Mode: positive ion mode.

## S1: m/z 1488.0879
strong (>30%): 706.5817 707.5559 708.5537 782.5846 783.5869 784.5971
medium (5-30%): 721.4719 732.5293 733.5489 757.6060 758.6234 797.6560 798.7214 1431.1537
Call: Not annotated. Retention time: 51.1 min.

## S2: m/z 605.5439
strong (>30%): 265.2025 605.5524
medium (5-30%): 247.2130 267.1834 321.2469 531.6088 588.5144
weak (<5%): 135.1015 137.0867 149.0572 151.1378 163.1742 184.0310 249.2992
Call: Unknown. Retention time: 52.1 min.

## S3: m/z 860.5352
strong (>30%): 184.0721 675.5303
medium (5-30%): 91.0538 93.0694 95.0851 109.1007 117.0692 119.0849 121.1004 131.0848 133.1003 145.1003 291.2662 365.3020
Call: phosphatidylserine; PS 42:8; C48H78NO10P; [M+H]+. Retention time: 44.3 min.
Peaks: 91.0538: C7H7+; 93.0694: C7H9+; 95.0851: C7H11+; 109.1007: C8H13+; 117.0692: C9H9+; 119.0849: C9H11+; 121.1004: C9H13+; 131.0848: C10H11+; 133.1003: C10H13+; 145.1003: C11H13+; 291.2662: C20H35O+; 365.3020: C23H41O3+

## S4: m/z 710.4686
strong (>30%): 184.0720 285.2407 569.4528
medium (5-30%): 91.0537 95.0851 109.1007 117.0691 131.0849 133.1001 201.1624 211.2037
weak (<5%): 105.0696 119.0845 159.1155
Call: The ion is C39H69NO8P+. Class: Glycerophospholipids. Retention time: 44.5 min.
Peaks: 91.0537: C7H7+; 95.0851: C7H11+; 105.0696: C8H9+; 109.1007: C8H13+; 117.0691: C9H9+; 119.0845: C9H11+; 131.0849: C10H11+; 133.1001: C10H13+; 159.1155: C12H15+; 184.0720: C5H15NO4P+; 201.1624: C15H21+; 211.2037: C14H27O+; 285.2407: C17H33O3+; 569.4528: C37H61O4+

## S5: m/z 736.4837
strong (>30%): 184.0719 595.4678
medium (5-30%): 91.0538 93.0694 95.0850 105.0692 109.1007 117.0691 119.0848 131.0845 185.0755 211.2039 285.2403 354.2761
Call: The ion is C41H71NO8P+. Class: Glycerophospholipids. Retention time: 47.6 min.
Peaks: 91.0538: C7H7+; 93.0694: C7H9+; 95.0850: C7H11+; 105.0692: C8H9+; 109.1007: C8H13+; 117.0691: C9H9+; 119.0848: C9H11+; 131.0845: C10H11+; 184.0719: C5H15NO4P+; 211.2039: C14H27O+; 285.2403: C17H33O3+; 595.4678: C39H63O4+

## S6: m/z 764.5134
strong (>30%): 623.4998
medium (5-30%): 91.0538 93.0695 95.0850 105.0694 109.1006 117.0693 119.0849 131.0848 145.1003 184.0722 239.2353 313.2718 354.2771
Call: The ion is C43H75NO8P+. Class: Glycerophospholipids. Retention time: 52.7 min.
Peaks: 91.0538: C7H7+; 93.0695: C7H9+; 95.0850: C7H11+; 105.0694: C8H9+; 109.1006: C8H13+; 117.0693: C9H9+; 119.0849: C9H11+; 131.0848: C10H11+; 145.1003: C11H13+; 184.0722: C5H15NO4P+; 239.2353: C16H31O+; 313.2718: C19H37O3+; 354.2771: C24H36NO+; 623.4998: C41H67O4+

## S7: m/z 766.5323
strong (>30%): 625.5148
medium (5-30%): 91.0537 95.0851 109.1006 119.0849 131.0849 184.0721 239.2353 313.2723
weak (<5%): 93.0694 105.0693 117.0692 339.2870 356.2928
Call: The ion is C43H77NO8P+. Class: Glycerophospholipids. Retention time: 53.3 min.
Peaks: 91.0537: C7H7+; 93.0694: C7H9+; 95.0851: C7H11+; 105.0693: C8H9+; 109.1006: C8H13+; 117.0692: C9H9+; 119.0849: C9H11+; 131.0849: C10H11+; 184.0721: C5H15NO4P+; 239.2353: C16H31O+; 313.2723: C19H37O3+; 339.2870: C21H39O3+; 356.2928: C24H38NO+; 625.5148: C41H69O4+

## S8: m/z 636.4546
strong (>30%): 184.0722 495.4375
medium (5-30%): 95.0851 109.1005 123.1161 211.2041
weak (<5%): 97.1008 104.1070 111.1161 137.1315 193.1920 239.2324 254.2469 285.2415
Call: The ion is C33H67NO8P+. Class: Glycerophospholipids. Retention time: 46.2 min.
Peaks: 95.0851: C7H11+; 97.1008: C7H13+; 109.1005: C8H13+; 123.1161: C9H15+; 184.0722: C5H15NO4P+; 211.2041: C14H27O+; 285.2415: C17H33O3+; 495.4375: C31H59O4+

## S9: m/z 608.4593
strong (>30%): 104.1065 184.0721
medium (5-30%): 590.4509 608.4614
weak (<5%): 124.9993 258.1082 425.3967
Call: [M+H]+ of LPC 24:0, C32H66NO7P (rule-based lipid annotation). Branching and the place of the chain on the backbone are not determined. Retention time: 45.8 min.
Peaks: 104.1065: C5H14NO+; 184.0721: C5H15NO4P+; 590.4509: C32H65NO6P+ loss of H2O; 608.4614: C32H67NO7P+ (precursor)

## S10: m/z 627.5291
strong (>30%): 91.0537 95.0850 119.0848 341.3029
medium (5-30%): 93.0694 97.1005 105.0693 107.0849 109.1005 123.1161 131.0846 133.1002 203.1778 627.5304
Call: Likely formula C41H72O5 ([M+H-H2O]+, ion C41H71O4+). Class: Glycerolipids. Retention time: 49.6 min.
Peaks: 91.0537: C7H7+; 93.0694: C7H9+; 95.0850: C7H11+; 97.1005: C7H13+; 105.0693: C8H9+; 107.0849: C8H11+; 109.1005: C8H13+; 119.0848: C9H11+; 123.1161: C9H15+; 131.0846: C10H11+; 133.1002: C10H13+; 203.1778: C15H23+; 341.3029: C21H41O3+; 627.5304: C41H71O4+ (precursor)

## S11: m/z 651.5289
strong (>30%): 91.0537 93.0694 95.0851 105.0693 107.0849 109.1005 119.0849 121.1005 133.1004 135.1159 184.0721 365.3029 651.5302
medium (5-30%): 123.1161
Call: Level 4: C43H71O4+. Retention time: 44.8 min.
Peaks: 91.0537: C7H7+; 93.0694: C7H9+; 95.0851: C7H11+; 105.0693: C8H9+; 107.0849: C8H11+; 109.1005: C8H13+; 119.0849: C9H11+; 121.1005: C9H13+; 123.1161: C9H15+; 133.1004: C10H13+; 135.1159: C10H15+; 184.0721: C9H12O4+•; 365.3029: C23H41O3+; 651.5302: C43H71O4+ (precursor)

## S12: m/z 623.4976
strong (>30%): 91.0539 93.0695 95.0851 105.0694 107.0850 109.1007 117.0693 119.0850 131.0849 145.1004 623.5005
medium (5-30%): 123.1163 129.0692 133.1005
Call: Likely formula C41H68O5 ([M+H-H2O]+, ion C41H67O4+). Class: Glycerolipids. Retention time: 52.2 min.
Peaks: 91.0539: C7H7+; 93.0695: C7H9+; 95.0851: C7H11+; 105.0694: C8H9+; 107.0850: C8H11+; 109.1007: C8H13+; 117.0693: C9H9+; 119.0850: C9H11+; 123.1163: C9H15+; 129.0692: C10H9+; 131.0849: C10H11+; 133.1005: C10H13+; 145.1004: C11H13+; 623.5005: C41H67O4+ (precursor)

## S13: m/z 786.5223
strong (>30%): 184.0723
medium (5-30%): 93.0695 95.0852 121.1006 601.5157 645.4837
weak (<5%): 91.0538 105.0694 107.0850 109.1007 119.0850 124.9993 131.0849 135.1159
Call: Likely formula C42H76NO10P ([M+H]+, ion C42H77NO10P+). Class: Glycerophospholipids. Retention time: 46.0 min.
Peaks: 93.0695: C7H9+; 95.0852: C7H11+; 121.1006: C9H13+; 184.0723: C5H15NO4P+; 601.5157: C39H69O4+; 645.4837: C36H70O7P+

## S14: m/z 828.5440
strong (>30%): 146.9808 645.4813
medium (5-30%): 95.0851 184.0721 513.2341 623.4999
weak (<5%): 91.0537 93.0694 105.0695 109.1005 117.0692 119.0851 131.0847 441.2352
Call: [M+Na]+ of PC 38:6, C46H80NO8P. Retention time: 51.3 min.
Peaks: 91.0537: C7H7+; 95.0851: C7H11+; 131.0847: C10H11+; 146.9808: C2H5NaO4P+; 441.2352: C21H39NaO6P+; 513.2341: C27H39NaO6P+

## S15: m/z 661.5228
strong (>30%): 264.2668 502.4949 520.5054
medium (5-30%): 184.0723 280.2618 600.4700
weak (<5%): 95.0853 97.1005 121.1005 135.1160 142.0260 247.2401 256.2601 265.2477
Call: The ion is C36H74N2O6P+. Class: Organic phosphoric acids and derivatives. Retention time: 50.8 min.
Peaks: 184.0723: C5H15NO4P+; 264.2668: C18H34N+; 280.2618: C18H34NO+; 502.4949: C34H64NO+; 520.5054: C34H66NO2+; 600.4700: C34H67NO5P+ loss of C2H7NO

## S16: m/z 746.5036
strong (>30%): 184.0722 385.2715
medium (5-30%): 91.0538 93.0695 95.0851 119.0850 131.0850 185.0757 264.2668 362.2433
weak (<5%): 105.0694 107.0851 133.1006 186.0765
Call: Level 4: C43H73NO7P+. Retention time: 50.8 min.
Peaks: 91.0538: C7H7+; 93.0695: C7H9+; 95.0851: C7H11+; 105.0694: C8H9+; 107.0851: C8H11+; 119.0850: C9H11+; 131.0850: C10H11+; 133.1006: C10H13+; 184.0722: C5H15NO4P+; 264.2668: C18H34N+; 362.2433: C18H37NO4P+; 385.2715: C25H37O3+

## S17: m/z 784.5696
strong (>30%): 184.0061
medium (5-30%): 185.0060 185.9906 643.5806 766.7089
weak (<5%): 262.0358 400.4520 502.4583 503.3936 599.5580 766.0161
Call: Unknown. Retention time: 50.3 min.

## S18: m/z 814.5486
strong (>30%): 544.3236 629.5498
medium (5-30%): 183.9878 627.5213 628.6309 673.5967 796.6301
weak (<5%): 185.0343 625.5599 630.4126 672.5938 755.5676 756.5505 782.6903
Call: [M+H]+ of PS 38:3, C44H80NO10P (rule-based lipid annotation). Sum composition; the individual chains are not resolved. Retention time: 46.4 min.
Peaks: 544.3236: C24H51NO10P+

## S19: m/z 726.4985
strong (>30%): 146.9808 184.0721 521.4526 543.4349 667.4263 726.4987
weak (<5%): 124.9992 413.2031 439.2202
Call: The ion is C38H74NNaO8P+. Class: Glycerophospholipids. Retention time: 46.2 min.
Peaks: 146.9808: C2H5NaO4P+; 543.4349: C33H60NaO4+; 667.4263: C35H65NaO8P+ loss of C3H9N; 726.4987: C38H74NNaO8P+ (precursor)

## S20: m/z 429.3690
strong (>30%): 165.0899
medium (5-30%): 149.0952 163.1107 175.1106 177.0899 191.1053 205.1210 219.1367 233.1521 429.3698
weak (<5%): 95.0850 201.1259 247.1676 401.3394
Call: The ion is C29H49O2+. Class: Prenol lipids. Retention time: 47.0 min.
Peaks: 149.0952: C10H13O+; 163.1107: C11H15O+; 165.0899: C10H13O2+; 175.1106: C12H15O+; 177.0899: C11H13O2+; 191.1053: C12H15O2+; 205.1210: C13H17O2+; 219.1367: C14H19O2+; 233.1521: C15H21O2+; 401.3394: C27H45O2+ loss of C2H4; 429.3698: C29H49O2+ (precursor)

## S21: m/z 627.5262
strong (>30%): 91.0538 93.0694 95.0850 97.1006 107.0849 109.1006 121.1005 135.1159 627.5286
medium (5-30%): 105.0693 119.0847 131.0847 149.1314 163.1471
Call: Likely formula C41H72O5 ([M+H-H2O]+, ion C41H71O4+). Class: Glycerolipids. Retention time: 45.3 min.
Peaks: 91.0538: C7H7+; 93.0694: C7H9+; 95.0850: C7H11+; 97.1006: C7H13+; 105.0693: C8H9+; 107.0849: C8H11+; 109.1006: C8H13+; 119.0847: C9H11+; 121.1005: C9H13+; 131.0847: C10H11+; 135.1159: C10H15+; 149.1314: C11H17+; 163.1471: C12H19+; 627.5286: C41H71O4+ (precursor)

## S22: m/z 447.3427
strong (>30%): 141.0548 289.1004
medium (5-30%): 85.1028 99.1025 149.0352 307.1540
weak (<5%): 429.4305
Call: Unknown. Retention time: 46.3 min.

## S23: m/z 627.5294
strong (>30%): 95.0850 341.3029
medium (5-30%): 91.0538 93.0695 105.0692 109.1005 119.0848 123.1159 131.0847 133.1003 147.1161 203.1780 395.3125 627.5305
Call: Likely formula C41H72O5 ([M+H-H2O]+, ion C41H71O4+). Class: Glycerolipids. Retention time: 48.6 min.
Peaks: 91.0538: C7H7+; 93.0695: C7H9+; 95.0850: C7H11+; 105.0692: C8H9+; 109.1005: C8H13+; 119.0848: C9H11+; 123.1159: C9H15+; 131.0847: C10H11+; 133.1003: C10H13+; 147.1161: C11H15+; 203.1780: C15H23+; 341.3029: C21H41O3+; 395.3125: C24H43O4+; 627.5305: C41H71O4+ (precursor)

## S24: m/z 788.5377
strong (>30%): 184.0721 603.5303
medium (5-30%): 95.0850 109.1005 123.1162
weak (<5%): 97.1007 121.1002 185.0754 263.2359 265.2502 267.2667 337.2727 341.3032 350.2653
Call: Lipid: PS 36:2 (C42H78NO10P, [M+H]+). Retention time: 48.9 min.
Peaks: 95.0850: C7H11+; 97.1007: C7H13+; 109.1005: C8H13+; 123.1162: C9H15+; 263.2359: C18H31O+; 603.5303: C39H71O4+

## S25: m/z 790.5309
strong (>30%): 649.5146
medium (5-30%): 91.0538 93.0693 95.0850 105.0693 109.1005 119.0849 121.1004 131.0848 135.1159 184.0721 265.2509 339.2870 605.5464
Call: The ion is C45H77NO8P+. Class: Glycerophospholipids. Retention time: 52.9 min.
Peaks: 91.0538: C7H7+; 93.0693: C7H9+; 95.0850: C7H11+; 105.0693: C8H9+; 109.1005: C8H13+; 119.0849: C9H11+; 121.1004: C9H13+; 131.0848: C10H11+; 135.1159: C10H15+; 184.0721: C5H15NO4P+; 265.2509: C18H33O+; 339.2870: C21H39O3+; 605.5464: C39H73O4+; 649.5146: C43H69O4+

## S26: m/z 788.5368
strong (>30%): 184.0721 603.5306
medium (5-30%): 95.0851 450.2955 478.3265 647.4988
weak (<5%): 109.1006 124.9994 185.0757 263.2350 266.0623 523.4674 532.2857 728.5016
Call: Lipid: PS 36:2 (C42H78NO10P, [M+H]+). Only the total of carbons and double bonds is known. Retention time: 50.9 min.
Peaks: 95.0851: C7H11+; 450.2955: C22H45NO6P+; 478.3265: C24H49NO6P+; 603.5306: C39H71O4+; 647.4988: C36H72O7P+

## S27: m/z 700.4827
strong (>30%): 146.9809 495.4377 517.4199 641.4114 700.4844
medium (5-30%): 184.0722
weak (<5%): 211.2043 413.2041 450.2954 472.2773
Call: Likely formula C36H72NO8P ([M+Na]+, ion C36H72NNaO8P+). Class: Glycerophospholipids. Retention time: 44.6 min.
Peaks: 146.9809: C2H5NaO4P+; 413.2041: C19H35NaO6P+; 517.4199: C31H58NaO4+; 641.4114: C33H63NaO8P+ loss of C3H9N; 700.4844: C36H72NNaO8P+ (precursor)

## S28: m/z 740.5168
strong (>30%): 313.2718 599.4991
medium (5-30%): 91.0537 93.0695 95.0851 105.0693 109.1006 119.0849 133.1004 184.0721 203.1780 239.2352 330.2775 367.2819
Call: The ion is C41H75NO8P+. Class: Glycerophospholipids. Retention time: 52.9 min.
Peaks: 91.0537: C7H7+; 93.0695: C7H9+; 95.0851: C7H11+; 105.0693: C8H9+; 109.1006: C8H13+; 119.0849: C9H11+; 133.1004: C10H13+; 184.0721: C5H15NO4P+; 203.1780: C15H23+; 239.2352: C16H31O+; 313.2718: C19H37O3+; 330.2775: C22H36NO+; 367.2819: C22H39O4+; 599.4991: C39H67O4+

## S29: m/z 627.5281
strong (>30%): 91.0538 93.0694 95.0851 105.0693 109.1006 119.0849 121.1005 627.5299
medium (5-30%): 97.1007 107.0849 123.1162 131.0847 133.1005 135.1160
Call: Likely formula C41H72O5 ([M+H-H2O]+, ion C41H71O4+). Class: Glycerolipids. Retention time: 46.5 min.
Peaks: 91.0538: C7H7+; 93.0694: C7H9+; 95.0851: C7H11+; 97.1007: C7H13+; 105.0693: C8H9+; 107.0849: C8H11+; 109.1006: C8H13+; 119.0849: C9H11+; 121.1005: C9H13+; 123.1162: C9H15+; 131.0847: C10H11+; 133.1005: C10H13+; 135.1160: C10H15+; 627.5299: C41H71O4+ (precursor)

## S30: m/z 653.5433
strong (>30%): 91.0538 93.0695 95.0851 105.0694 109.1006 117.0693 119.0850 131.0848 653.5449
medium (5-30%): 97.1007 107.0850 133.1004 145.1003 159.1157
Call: The ion is C43H73O4+. Class: Glycerolipids. Retention time: 48.5 min.
Peaks: 91.0538: C7H7+; 93.0695: C7H9+; 95.0851: C7H11+; 97.1007: C7H13+; 105.0694: C8H9+; 107.0850: C8H11+; 109.1006: C8H13+; 117.0693: C9H9+; 119.0850: C9H11+; 131.0848: C10H11+; 133.1004: C10H13+; 145.1003: C11H13+; 159.1157: C12H15+; 653.5449: C43H73O4+ (precursor)

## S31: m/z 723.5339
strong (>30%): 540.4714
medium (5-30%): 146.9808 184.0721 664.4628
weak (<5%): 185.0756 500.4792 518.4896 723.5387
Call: [M+Na]+ of SM 34:2;O2, C39H77N2O6P. Retention time: 45.3 min.
Peaks: 146.9808: C2H5NaO4P+; 540.4714: C34H63NNaO2+; 664.4628: C36H68NNaO6P+ loss of C3H9N; 723.5387: C39H77N2NaO6P+ (precursor)

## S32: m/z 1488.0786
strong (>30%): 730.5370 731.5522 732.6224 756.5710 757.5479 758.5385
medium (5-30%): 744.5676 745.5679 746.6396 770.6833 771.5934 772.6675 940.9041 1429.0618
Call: No annotation. Retention time: 49.0 min.

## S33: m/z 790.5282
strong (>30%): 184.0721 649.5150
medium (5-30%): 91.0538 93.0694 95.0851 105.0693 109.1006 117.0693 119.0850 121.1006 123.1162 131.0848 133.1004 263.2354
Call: The ion is C45H77NO8P+. Class: Glycerophospholipids. Retention time: 51.0 min.
Peaks: 91.0538: C7H7+; 93.0694: C7H9+; 95.0851: C7H11+; 105.0693: C8H9+; 109.1006: C8H13+; 117.0693: C9H9+; 119.0850: C9H11+; 121.1006: C9H13+; 123.1162: C9H15+; 131.0848: C10H11+; 133.1004: C10H13+; 184.0721: C5H15NO4P+; 263.2354: C18H31O+; 649.5150: C43H69O4+

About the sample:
Organism or sample type: Mus musculus
Preparation in this study: Modified Folch chloroform-methanol-water extraction; lipid layer in methanol; nanoUPLC HSS T3 column, 90 min gradient; Velos Orbitrap, HCD and CID, positive mode.
Sample: strain: C57BL/6J; material: lung; method: LC-MS/MS lipidomics, HSS T3 column, Velos Orbitrap, positive mode
Title: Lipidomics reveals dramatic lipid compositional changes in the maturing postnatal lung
